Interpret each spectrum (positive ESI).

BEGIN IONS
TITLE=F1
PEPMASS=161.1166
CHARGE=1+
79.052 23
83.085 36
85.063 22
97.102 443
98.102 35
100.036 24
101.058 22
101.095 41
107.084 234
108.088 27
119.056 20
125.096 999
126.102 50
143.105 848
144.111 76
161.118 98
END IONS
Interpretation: Ion formula C8H17O3+; adduct and structure open. tR 2.8 min.
Peak formulas, by exact mass: m/z 161.118 C8H17O3+ (precursor) | m/z 143.105 C8H15O2+ (loss of H2O) | m/z 125.096 C8H13O+ (loss of 2 H2O) | m/z 107.084 C8H11+ (loss of 3 H2O) | m/z 101.095 C6H13O+ (loss of C2H4O2) | m/z 97.102 C7H13+ (loss of CH2O2 + H2O)

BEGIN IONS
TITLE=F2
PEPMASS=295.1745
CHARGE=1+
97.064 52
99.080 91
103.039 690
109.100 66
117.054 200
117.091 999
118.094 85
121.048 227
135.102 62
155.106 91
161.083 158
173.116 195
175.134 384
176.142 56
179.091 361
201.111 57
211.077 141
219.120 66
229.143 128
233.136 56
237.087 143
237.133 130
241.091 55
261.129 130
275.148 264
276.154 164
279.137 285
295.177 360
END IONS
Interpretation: Ion C13H27O7+, likely [M+H]+ of C13H26O7; structure open. tR 2.9 min.
Peak formulas, by exact mass: m/z 295.177 C13H27O7+ (precursor) | m/z 237.133 C10H21O6+ (loss of C3H6O) | m/z 229.143 C12H21O4+ (loss of CH6O3) | m/z 201.111 C10H17O4+ (loss of C3H10O3) | m/z 179.091 C7H15O5+ (loss of C6H12O2) | m/z 175.134 C9H19O3+ (loss of C4H8O4) | m/z 173.116 C9H17O3+ (loss of C4H10O4) | m/z 155.106 C9H15O2+ (loss of C4H12O5) | m/z 135.102 C6H15O3+ (loss of C7H12O4) | m/z 121.048 C4H9O4+ (loss of C9H18O3) | m/z 117.091 C6H13O2+ (loss of C7H14O5) | m/z 117.054 C5H9O3+ (loss of C8H18O4) | m/z 109.100 C8H13+ (loss of C5H14O7) | m/z 103.039 C4H7O3+ (loss of C9H20O4) | m/z 99.080 C6H11O+ (loss of C7H16O6) | m/z 97.064 C6H9O+ (loss of C7H18O6)

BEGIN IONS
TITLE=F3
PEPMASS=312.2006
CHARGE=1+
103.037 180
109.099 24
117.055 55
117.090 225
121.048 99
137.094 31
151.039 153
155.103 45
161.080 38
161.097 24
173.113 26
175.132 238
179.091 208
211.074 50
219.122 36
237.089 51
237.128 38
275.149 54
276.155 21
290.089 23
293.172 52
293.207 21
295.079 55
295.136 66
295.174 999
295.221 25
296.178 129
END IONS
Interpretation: Ion C13H30NO7+, likely [M+NH4]+ of C13H26O7; structure open. tR 2.9 min.
Peak formulas, by exact mass: m/z 295.174 C13H27O7+ (loss of NH3) | m/z 179.091 C7H15O5+ (loss of C6H15NO2) | m/z 175.132 C9H19O3+ (loss of C4H11NO4) | m/z 151.039 C8H7O3+ (loss of C5H23NO4) | m/z 121.048 C4H9O4+ (loss of C9H21NO3) | m/z 117.090 C6H13O2+ (loss of C7H17NO5) | m/z 117.055 C5H9O3+ (loss of C8H21NO4)

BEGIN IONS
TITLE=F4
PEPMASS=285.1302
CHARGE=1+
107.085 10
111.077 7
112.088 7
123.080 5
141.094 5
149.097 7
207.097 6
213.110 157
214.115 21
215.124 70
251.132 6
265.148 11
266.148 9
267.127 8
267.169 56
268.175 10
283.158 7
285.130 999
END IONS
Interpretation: Ion C12H22NaO6+, likely [M+Na]+ of C12H22O6; structure open. Likely class: Carboxylic acids and derivatives. tR 2.9 min.
Peak formulas, by exact mass: m/z 285.130 C12H22NaO6+ (precursor) | m/z 215.124 C9H20NaO4+ (loss of C3H2O2) | m/z 207.097 C10H16NaO3+ (loss of C2H6O3) | m/z 149.097 C10H13O+ (loss of C2H9NaO5) | m/z 111.077 C5H12NaO+ (loss of C7H10O5) | m/z 107.085 C8H11+ (loss of C4H11NaO6)

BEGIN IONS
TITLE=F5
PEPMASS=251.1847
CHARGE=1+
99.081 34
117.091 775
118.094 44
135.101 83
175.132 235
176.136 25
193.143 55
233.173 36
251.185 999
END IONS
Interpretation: Ion formula C12H27O5+; adduct and structure open. Likely class: Organooxygen compounds. tR 2.9 min.
Peak formulas, by exact mass: m/z 251.185 C12H27O5+ (precursor) | m/z 233.173 C12H25O4+ (loss of H2O) | m/z 193.143 C9H21O4+ (loss of C3H6O) | m/z 175.132 C9H19O3+ (loss of C3H8O2) | m/z 135.101 C6H15O3+ (loss of C6H12O2) | m/z 117.091 C6H13O2+ (loss of C6H14O3) | m/z 99.081 C6H11O+ (loss of C6H16O4)

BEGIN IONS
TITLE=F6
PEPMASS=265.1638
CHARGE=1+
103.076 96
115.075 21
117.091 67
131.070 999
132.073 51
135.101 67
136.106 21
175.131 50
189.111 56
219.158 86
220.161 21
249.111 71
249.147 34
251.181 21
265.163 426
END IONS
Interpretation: Tentative composition C12H25O6+. tR 2.9 min.
Possible structures for C12H24O6 [M+H]+ (probability): CC(O)COC(C)COC(C)COC(C)C(=O)O (in silico) (0.09) | 2-[2-(2-hydroxypropoxy)propoxy]propyl 2-hydroxypropanoate, CC(O)COC(C)COC(C)COC(=O)C(C)O (0.07) | 18-Crown-6, C1COCCOCCOCCOCCOCCO1 (0.03) | something else (0.81)
Peak formulas, by exact mass: m/z 265.163 C12H25O6+ (precursor) | m/z 219.158 C11H23O4+ (loss of CH2O2) | m/z 189.111 C9H17O4+ (loss of C3H8O2) | m/z 175.131 C9H19O3+ (loss of C3H6O3) | m/z 135.101 C6H15O3+ (loss of C6H10O3) | m/z 131.070 C6H11O3+ (loss of C6H14O3) | m/z 117.091 C6H13O2+ (loss of C6H12O4) | m/z 103.076 C5H11O2+ (loss of C7H14O4)

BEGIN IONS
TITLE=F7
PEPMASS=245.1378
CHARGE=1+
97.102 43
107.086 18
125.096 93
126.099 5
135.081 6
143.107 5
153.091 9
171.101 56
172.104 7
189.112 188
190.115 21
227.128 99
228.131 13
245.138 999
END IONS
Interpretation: Ion formula C12H21O5+; adduct and structure open. tR 3.0 min.
Peak formulas, by exact mass: m/z 245.138 C12H21O5+ (precursor) | m/z 227.128 C12H19O4+ (loss of H2O) | m/z 189.112 C9H17O4+ (loss of C3H4O) | m/z 171.101 C9H15O3+ (loss of C3H6O2) | m/z 153.091 C9H13O2+ (loss of C3H8O3) | m/z 125.096 C8H13O+ (loss of C4H8O4) | m/z 107.086 C8H11+ (loss of C4H10O5) | m/z 97.102 C7H13+ (loss of C5H8O5)

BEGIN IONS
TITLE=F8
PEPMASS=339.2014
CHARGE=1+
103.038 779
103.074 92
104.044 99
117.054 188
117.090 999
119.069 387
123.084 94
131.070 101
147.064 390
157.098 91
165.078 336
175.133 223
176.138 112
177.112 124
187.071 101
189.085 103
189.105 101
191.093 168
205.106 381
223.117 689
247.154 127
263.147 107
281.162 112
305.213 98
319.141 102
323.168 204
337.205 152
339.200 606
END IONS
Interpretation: Ion C15H31O8+, likely [M+H]+ of C15H30O8; structure open. tR 3.0 min.
Peak formulas, by exact mass: m/z 339.200 C15H31O8+ (precursor) | m/z 323.168 C14H27O8+ (loss of CH4) | m/z 263.147 C12H23O6+ (loss of C3H8O2) | m/z 247.154 C12H23O5+ (loss of C3H8O3) | m/z 223.117 C9H19O6+ (loss of C6H12O2) | m/z 205.106 C9H17O5+ (loss of C6H14O3) | m/z 177.112 C8H17O4+ (loss of C7H14O4) | m/z 175.133 C9H19O3+ (loss of C6H12O5) | m/z 147.064 C6H11O4+ (loss of C9H20O4) | m/z 131.070 C6H11O3+ | m/z 119.069 C5H11O3+ | m/z 117.090 C6H13O2+ | m/z 117.054 C5H9O3+ | m/z 103.074 C5H11O2+ | m/z 103.038 C4H7O3+

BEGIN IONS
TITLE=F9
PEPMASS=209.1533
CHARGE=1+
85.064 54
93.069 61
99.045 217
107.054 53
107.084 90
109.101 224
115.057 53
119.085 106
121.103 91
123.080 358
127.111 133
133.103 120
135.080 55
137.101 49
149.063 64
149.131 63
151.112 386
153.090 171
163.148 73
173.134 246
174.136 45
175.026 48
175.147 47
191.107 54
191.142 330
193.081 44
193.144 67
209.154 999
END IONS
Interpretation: Ion formula C13H21O2+; adduct and structure open. tR 3.1 min.
Peak formulas, by exact mass: m/z 209.154 C13H21O2+ (precursor) | m/z 191.142 C13H19O+ (loss of H2O) | m/z 163.148 C12H19+ (loss of CH2O2) | m/z 153.090 C9H13O2+ (loss of C4H8) | m/z 151.112 C10H15O+ (loss of C3H6O) | m/z 135.080 C9H11O+ (loss of C4H10O) | m/z 127.111 C8H15O+ (loss of C5H6O) | m/z 123.080 C8H11O+ (loss of C5H10O) | m/z 119.085 C9H11+ (loss of C4H10O2) | m/z 109.101 C8H13+ (loss of C5H8O2) | m/z 99.045 C5H7O2+ (loss of C8H14) | m/z 93.069 C7H9+ (loss of C6H12O2) | m/z 85.064 C5H9O+ (loss of C8H12O)

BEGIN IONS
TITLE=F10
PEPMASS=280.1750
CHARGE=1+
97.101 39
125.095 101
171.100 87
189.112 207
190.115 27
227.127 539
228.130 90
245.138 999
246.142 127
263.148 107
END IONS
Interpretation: Level 3: C12H22O6 | [M+NH4]+ | MG 9:1;O2 or isomer. Belongs to monoacylglycerol. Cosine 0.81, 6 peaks. tR 3.1 min.
Peak formulas, by exact mass: m/z 245.138 C12H21O5+ (loss of H2O + NH3) | m/z 227.127 C12H19O4+ (loss of 2 H2O + NH3) | m/z 171.100 C9H15O3+ (loss of C3H11NO3) | m/z 125.095 C8H13O+ (loss of C4H13NO5)

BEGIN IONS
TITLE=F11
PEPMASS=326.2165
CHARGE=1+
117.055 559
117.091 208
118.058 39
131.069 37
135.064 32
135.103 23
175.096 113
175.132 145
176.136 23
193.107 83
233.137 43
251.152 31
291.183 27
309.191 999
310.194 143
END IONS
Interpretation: Ion C14H32NO7+, likely [M+NH4]+ of C14H28O7; structure open. tR 3.2 min.
Peak formulas, by exact mass: m/z 309.191 C14H29O7+ (loss of NH3) | m/z 233.137 C11H21O5+ (loss of C3H11NO2) | m/z 193.107 C8H17O5+ (loss of C6H15NO2) | m/z 175.132 C9H19O3+ (loss of C5H13NO4) | m/z 175.096 C8H15O4+ (loss of C6H17NO3) | m/z 117.091 C6H13O2+ | m/z 117.055 C5H9O3+

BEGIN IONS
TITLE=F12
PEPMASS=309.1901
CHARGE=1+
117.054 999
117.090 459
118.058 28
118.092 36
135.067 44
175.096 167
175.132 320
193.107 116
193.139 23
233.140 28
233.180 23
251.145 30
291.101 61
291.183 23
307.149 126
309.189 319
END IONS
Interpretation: Ion formula C14H29O7+; adduct and structure open. Co-elutes with F11, which gives this ion as a fragment: possibly formed in the source. tR 3.2 min.
Peak formulas, by exact mass: m/z 309.189 C14H29O7+ (precursor) | m/z 193.107 C8H17O5+ (loss of C6H12O2) | m/z 175.132 C9H19O3+ (loss of C5H10O4) | m/z 175.096 C8H15O4+ (loss of C6H14O3) | m/z 117.090 C6H13O2+ (loss of C8H16O5) | m/z 117.054 C5H9O3+ (loss of C9H20O4)

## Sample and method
MS platform: maXis
Run type: blank
Dataset: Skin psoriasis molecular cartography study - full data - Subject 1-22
